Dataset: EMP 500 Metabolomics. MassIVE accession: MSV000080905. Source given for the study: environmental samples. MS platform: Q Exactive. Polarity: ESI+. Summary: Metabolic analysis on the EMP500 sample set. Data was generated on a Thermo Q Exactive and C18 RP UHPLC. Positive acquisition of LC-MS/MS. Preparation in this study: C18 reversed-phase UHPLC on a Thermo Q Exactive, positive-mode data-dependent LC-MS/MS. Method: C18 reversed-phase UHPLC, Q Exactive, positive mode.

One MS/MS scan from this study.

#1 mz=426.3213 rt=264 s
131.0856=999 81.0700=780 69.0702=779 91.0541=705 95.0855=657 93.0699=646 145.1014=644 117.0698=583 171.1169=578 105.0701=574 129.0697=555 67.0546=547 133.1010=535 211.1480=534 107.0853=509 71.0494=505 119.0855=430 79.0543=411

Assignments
1 (426.3213): C24H44NO5+; most likely C24H40O5 as [M+NH4]+. No structure assigned.
Assigned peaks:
- 211.1480 C16H19+
- 171.1169 C13H15+
- 145.1014 C11H13+
- 133.1010 C10H13+
- 131.0856 C10H11+
- 129.0697 C10H9+
- 119.0855 C9H11+
- 117.0698 C9H9+
- 107.0853 C8H11+
- 105.0701 C8H9+
- 95.0855 C7H11+
- 93.0699 C7H9+
- 91.0541 C7H7+
- 81.0700 C6H9+
- 79.0543 C6H7+
- 71.0494 C4H7O+
- 69.0702 C5H9+
- 67.0546 C5H7+
